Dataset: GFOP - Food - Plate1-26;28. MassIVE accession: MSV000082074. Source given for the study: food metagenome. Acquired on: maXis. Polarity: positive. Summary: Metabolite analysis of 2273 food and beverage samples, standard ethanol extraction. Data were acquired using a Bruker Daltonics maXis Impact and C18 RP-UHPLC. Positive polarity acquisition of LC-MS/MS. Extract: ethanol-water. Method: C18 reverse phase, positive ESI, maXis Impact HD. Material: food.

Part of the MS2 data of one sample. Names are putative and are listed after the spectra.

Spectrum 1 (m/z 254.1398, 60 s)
strong (>30%): 151.040 [C8H7O3+] 195.065 [C10H11O4+ loss of C3H9N]
medium (5-30%): 196.069 152.047
weak (<5%): 180.043
Spectrum 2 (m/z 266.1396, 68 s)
strong (>30%): 207.066 [C11H11O4+ loss of C3H9N] 163.040 [C9H7O3+ caffeoyl acylium]
medium (5-30%): 135.045 [C8H7O2+] 208.068 145.028 164.043
Spectrum 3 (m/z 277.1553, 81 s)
strong (>30%): 132.045 [C8H6NO+] 218.082 [C12H12NO3+ loss of C3H9N] 190.088 [C11H12NO2+ loss of C4H9NO] 146.061 [C9H8NO+]
medium (5-30%): 133.048 191.091 219.085 277.155 [C15H21N2O3+ precursor] 87.047 147.066
Spectrum 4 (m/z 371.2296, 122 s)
strong (>30%): 129.103 [C6H13N2O+]
medium (5-30%): 84.082 [C5H10N+] 371.230 [C17H31N4O5+ precursor] 240.135 [C11H18N3O3+] 130.107 258.145 [C11H20N3O4+] 222.123 223.108 [C11H15N2O3+] 86.098 195.109 [C5H15N4O4+] 84.047
weak (<5%): 101.107
Spectrum 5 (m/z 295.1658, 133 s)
strong (>30%): 136.076 [C8H10NO+]
medium (5-30%): 119.050 [C8H7O+] 91.056
Spectrum 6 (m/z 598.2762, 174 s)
strong (>30%): 598.276 [C31H40N3O9+ precursor] 436.224 348.124 [C21H18NO4+]
medium (5-30%): 265.086 [C17H13O3+] 437.227 419.197 581.251 [C31H37N2O9+ loss of NH3] 291.066 [C18H11O4+] 349.127 172.145 [C8H18N3O+] 582.251 [C30H36N3O9+ loss of CH4] 420.201 418.216 [C25H28N3O3+]
weak (<5%): 347.138 266.090 365.151 [C21H21N2O4+] 438.230 293.081
Spectrum 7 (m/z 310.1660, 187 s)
strong (>30%): 251.092 [C13H15O5+ loss of C3H9N] 175.040 207.066 [C11H11O4+]
medium (5-30%): 147.045 [C9H7O2+ coumaroyl acylium] 252.096 119.050 [C8H7O+]
weak (<5%): 236.069 176.043
Spectrum 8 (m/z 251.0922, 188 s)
strong (>30%): 175.039 [C10H7O3+ loss of C3H8O2] 147.045 [C9H7O2+] 251.092 [C13H15O5+ precursor] 207.066 [C11H11O4+ loss of C2H4O] 119.050 [C8H7O+]
medium (5-30%): 91.056 179.071 [C10H11O3+ loss of C3H4O2] 164.047 [C9H8O3+•] 163.040 [C9H7O3+ loss of C4H8O2] 176.044 132.021 149.025 236.069 148.049 235.060 136.052 157.039 191.035
weak (<5%): 135.045 [C8H7O2+] 208.070 151.040 221.044
Spectrum 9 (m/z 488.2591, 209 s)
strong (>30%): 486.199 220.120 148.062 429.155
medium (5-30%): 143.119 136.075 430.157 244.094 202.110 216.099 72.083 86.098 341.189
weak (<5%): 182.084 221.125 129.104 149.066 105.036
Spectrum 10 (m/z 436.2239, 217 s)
strong (>30%): 348.123 [C21H18NO4+ loss of C4H12N2] 436.224 [C25H30N3O4+ precursor] 291.066 419.198 [C25H27N2O4+ loss of NH3]
medium (5-30%): 349.128 265.085 [C15H11N3O2+•] 290.085 [C18H12NO3+] 347.137 120.082 [C8H10N+] 129.104 [C6H13N2O+] 217.134 [C13H17N2O+] 420.195 [C24H26N3O4+ loss of CH4] 418.213 [C25H28N3O3+ loss of H2O] 136.077 [C8H10NO+] 146.035 362.138 145.029 [C9H5O2+] 107.048 293.081 155.121 365.151 [C21H21N2O4+ loss of C4H9N] 263.069
Spectrum 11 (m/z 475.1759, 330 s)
strong (>30%): 177.056 [C10H9O3+] 285.113 [C17H17O4+]
medium (5-30%): 145.029 [C9H5O2+] 219.065 [C12H11O4+] 178.059 161.061 [C10H9O2+] 107.051 369.131 146.030 151.075 [C9H11O2+] 175.077 [C11H11O2+] 245.083 [C14H13O4+]
weak (<5%): 259.096 283.096 253.087 [C16H13O3+] 137.062 149.060 [C9H9O2+]
Spectrum 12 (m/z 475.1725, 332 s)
strong (>30%): 177.056 [C10H9O3+] 285.114 [C17H17O4+] 137.061 [C8H9O2+]
medium (5-30%): 145.029 [C9H5O2+] 107.051 [C7H7O+] 253.087 [C16H13O3+] 161.059 286.118 138.065 245.084 [C14H13O4+] 178.058 151.040 [C8H7O3+] 175.039 [C10H7O3+] 225.092 [C15H13O2+] 231.068 [C13H11O4+] 257.085 175.074
weak (<5%): 146.034
Spectrum 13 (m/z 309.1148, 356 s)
strong (>30%): 147.045 [C9H7O2+]
medium (5-30%): 225.092 [C15H13O2+ loss of C4H4O2] 119.050 [C8H7O+] 148.047 131.050 [C9H7O+]
weak (<5%): 107.051
Spectrum 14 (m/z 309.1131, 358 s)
strong (>30%): 147.045 [C9H7O2+ coumaroyl acylium]
medium (5-30%): 119.050 [C8H7O+] 225.092 [C15H13O2+ loss of C4H4O2] 131.050 [C9H7O+] 148.048
Spectrum 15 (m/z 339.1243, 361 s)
strong (>30%): 147.044 177.055 [C10H9O3+ feruloyl acylium] 145.030 [C9H5O2+] 255.104 [C16H15O3+ loss of C4H4O2] 223.076 [C15H11O2+]
medium (5-30%): 119.051 148.049 131.050 [C9H7O+] 149.059 146.034 195.082 [C14H11O+] 117.033 161.060 [C10H9O2+] 224.078 137.060 [C8H9O2+] 178.060
weak (<5%): 121.065 [C8H9O+] 189.054 91.058
Spectrum 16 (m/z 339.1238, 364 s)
strong (>30%): 147.044 [C9H7O2+ coumaroyl acylium] 177.055 [C10H9O3+ feruloyl acylium] 145.029 [C9H5O2+]
medium (5-30%): 255.103 [C16H15O3+ loss of C4H4O2] 223.076 [C15H11O2+] 119.050 [C8H7O+] 195.081 [C14H11O+] 148.049 131.050 [C9H7O+] 149.060 [C9H9O2+] 117.035 161.061 [C10H9O2+] 137.059
weak (<5%): 224.080 178.060 136.053
Spectrum 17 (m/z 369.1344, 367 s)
strong (>30%): 177.055 [C10H9O3+] 145.030 [C9H5O2+]
medium (5-30%): 285.114 [C17H17O4+ loss of C4H4O2] 253.087 [C16H13O3+] 161.060 [C10H9O2+] 178.059 146.033 149.061 [C9H9O2+] 151.076 [C9H11O2+] 117.034 [C8H5O+] 137.060 [C8H9O2+] 225.091 219.066 [C12H11O4+] 286.116
weak (<5%): 136.053 221.060
Spectrum 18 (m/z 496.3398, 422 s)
strong (>30%): 184.074 [C5H15NO4P+]
medium (5-30%): 104.108 [C5H14NO+] 496.344 [C24H51NO7P+ precursor] 124.998 86.099 478.325
weak (<5%): 185.080 258.108
Spectrum 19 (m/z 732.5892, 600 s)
strong (>30%): 591.571 [C39H75O3+] 592.576
medium (5-30%): 308.296 [C20H38NO+] 593.579 339.288 71.091 284.820
weak (<5%): 113.133 [C8H17+] 85.103 [C6H13+] 184.076 [C12H10NO+]
Spectrum 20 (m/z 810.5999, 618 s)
strong (>30%): 184.074 810.597 [C44H86NNaO8P+ precursor] 146.982 [C2H5NaO4P+] 751.525 [C41H77NaO8P+ loss of C3H9N] 627.533
medium (5-30%): 752.526 605.551 628.532 [C38H71NNaO4+] 185.077 753.532 606.560
weak (<5%): 86.096 629.531
Spectrum 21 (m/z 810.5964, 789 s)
strong (>30%): 810.598 [C44H86NNaO8P+ precursor] 146.983 [C2H5NaO4P+] 751.526 [C41H77NaO8P+ loss of C3H9N] 627.534
medium (5-30%): 752.529 605.550 628.536 606.553 184.074 753.532
weak (<5%): 86.098 226.952 607.555 629.539 164.994 467.256 [C23H41NaO6P+] 336.926

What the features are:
1 (254.1398): Ion C13H20NO4+, likely [M]+ of C13H20NO4; structure open. Class: Benzene and substituted derivatives.
Structure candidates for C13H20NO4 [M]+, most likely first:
- 2-(4-hydroxy-3-methoxybenzoyl)oxyethyl-trimethylazanium, COc1cc(C(=O)OCC[N+](C)(C)C)ccc1O (in silico) (19%)
- other (81%)
2 (266.1396): [M]+, C14H20NO4, C[N+](C)(C)CCOC(=O)C=Cc1ccc(O)c(O)c1, Caffeoylcholine [level 2]
3 (277.1553): Ion formula probably C15H21N2O3+.
Structure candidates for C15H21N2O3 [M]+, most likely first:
- C[N+](C)(C)CCOC(=O)CC1C(=O)Nc2ccccc21 (in silico) (13%)
- other (87%)
4 (371.2296): Composition C17H31N4O5+; not identified further.
Structure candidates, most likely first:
- Glu-Lys-Leu, CC(C)CC(NC(=O)C(CCCCN)NC(=O)C(N)CCC(=O)O)C(=O)O as [M+H-H2O]+ (6%)
- CC(C)CC(NC(=O)C(CCCCN)NC(=O)C1CCC(=O)N1)C(=O)O as [M+H]+ (in silico) (4%)
- Glu-Lys-Ile, CCC(C)C(NC(=O)C(CCCCN)NC(=O)C(N)CCC(=O)O)C(=O)O as [M+H-H2O]+ (4%)
- other (86%)
5 (295.1658): H-Tyr-Leu-OH, CC(C)CC(NC(=O)C(N)Cc1ccc(O)cc1)C(=O)O or a close isomer (C15H22N2O4, [M+H]+). Class: Carboxylic acids and derivatives. (p = 0.95).
Structure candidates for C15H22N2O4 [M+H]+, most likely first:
- H-Tyr-Leu-OH, CC(C)CC(NC(=O)C(N)Cc1ccc(O)cc1)C(=O)O (41%)
- H-Tyr-Ile-OH, CCC(C)C(NC(=O)C(N)Cc1ccc(O)cc1)C(=O)O (9%)
- other (50%)
6 (598.2762): Ion C31H40N3O9+, likely [M+H]+ of C31H39N3O9; structure open. Class: Organooxygen compounds.
Structure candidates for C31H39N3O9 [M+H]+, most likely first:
- O=C1C=Cc2ccc(OC3OC(CO)C(O)C(O)C3O)c(c2)Oc2ccc(cc2)C=CC(=O)NCCCNCCCCN1 (46%)
- O=C1C=Cc2ccc(cc2)Oc2cc(ccc2OC2OC(CO)C(O)C(O)C2O)C=CC(=O)NCCCNCCCCN1 (in silico) (6%)
- other (48%)
7 (310.1660): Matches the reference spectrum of Sinapine. Formula C16H24NO5, ion [M]+, structure [N+](C)(C)(C)CCOC(=O)C=Cc1cc(OC)c(O)c(OC)c1. Compound class: Phenylpropanoids and polyketides / Cinnamic acids and derivatives.
8 (251.0922): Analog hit: Sinapic acid | COc1cc(C=CC(=O)O)cc(OC)c1O | [M+H]+ | delta +26.0157 | +C2H2. So [M+H]+ of C13H14O5. Suggests C2H2 more (two carbons and a double bond). The scaffold is a hypothesis. Possibly an in-source product of 7.
9 (488.2591): No annotation.
10 (436.2239): Ion C25H30N3O4+, likely [M+H]+ of C25H29N3O4; structure open. (p = 0.96).
Structure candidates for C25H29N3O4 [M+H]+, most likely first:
- Cadabicine, O=C1C=Cc2ccc(O)c(c2)Oc2ccc(cc2)C=CC(=O)NCCCNCCCCN1 (28%)
- O=C1C=Cc2ccc(cc2)Oc2cc(ccc2O)C=CC(=O)NCCCNCCCCN1 (in silico) (8%)
- other (64%)
11 (475.1759): Ion C28H27O7+, likely [M+H]+ of C28H26O7; structure open. Class: Diarylheptanoids.
Structure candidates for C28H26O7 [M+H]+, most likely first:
- COc1cc(C=CC(=O)C(Cc2ccc(O)cc2)C(=O)C=Cc2ccc(O)c(OC)c2)ccc1O (48%)
- COc1cc(C=CC(=O)CC(=O)C=Cc2ccc(O)c(OCCc3ccccc3O)c2)ccc1O (4%)
- COc1cc(C=CC(=O)CC(=O)C=Cc2ccc(OCc3ccc(O)cc3)c(OC)c2)ccc1O (in silico) (3%)
- other (45%)
12 (475.1725): Ion C28H27O7+, likely [M+H]+ of C28H26O7; structure open. Class: Diarylheptanoids.
Structure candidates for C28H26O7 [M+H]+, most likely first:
- COc1cc(C=CC(=O)C(Cc2ccc(O)cc2)C(=O)C=Cc2ccc(O)c(OC)c2)ccc1O (48%)
- COc1cc(C=CC(=O)CC(=O)C=Cc2ccc(O)c(OCCc3ccccc3O)c2)ccc1O (4%)
- COc1cc(C=CC(=O)CC(=O)C=Cc2ccc(OCc3ccc(O)cc3)c(OC)c2)ccc1O (in silico) (3%)
- other (45%)
13 (309.1148): Putatively Bisdemethoxycurcumin (C19H16O4, [M+H]+): O=C(C=Cc1ccc(O)cc1)CC(=O)C=Cc1ccc(O)cc1 The isomer 5-hydroxy-1,7-bis(4-hydroxyphenyl)hepta-1,4,6-trien-3-one (O=C(C=Cc1ccc(O)cc1)C=C(O)C=Cc1ccc(O)cc1) fits about as well. Belongs to Phenylpropanoids and polyketides / Diarylheptanoids.
14 (309.1131): Neutral formula C19H16O4 ([M+H]+); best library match Bisdemethoxycurcumin, SMILES O=C(C=Cc1ccc(O)cc1)CC(=O)C=Cc1ccc(O)cc1.
15 (339.1243): Neutral formula C20H18O5 ([M+H]+); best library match Demethoxycurcumin, SMILES COc1cc(C=CC(=O)CC(=O)C=Cc2ccc(O)cc2)ccc1O. Belongs to Diarylheptanoids.
16 (339.1238): Putatively Demethoxycurcumin (C20H18O5, [M+H]+): COc1cc(C=CC(=O)CC(=O)C=Cc2ccc(O)cc2)ccc1O. Belongs to Diarylheptanoids.
17 (369.1344): C21H20O6, seen as [M+H]+. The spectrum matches curcumin, COc1cc(C=CC(=O)CC(=O)C=Cc2ccc(O)c(OC)c2)ccc1O (MSI level 2). Could also be COc1cc(C=CC(=O)C=C(O)C=Cc2ccc(O)c(OC)c2)ccc1O.
18 (496.3398): Lipid: LPC 16:0 (C24H50NO7P, [M+H]+).
19 (732.5892): Ion C41H83NO7P+, likely [M+H]+ of C41H82NO7P; structure open. Class: Glycerophospholipids.
20 (810.5999): Tentative: PC 36:1 (C44H86NO8P, [M+Na]+). Belongs to phosphatidylcholine.
21 (810.5964): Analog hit: PC 34:1 | [M+Na]+ | delta +28.0313 | +C2H4. Likely C44H86NO8P, observed as [M+Na]+. Likely change: C2H4 more (chain two carbons longer, or two methyls). The scaffold is a hypothesis.
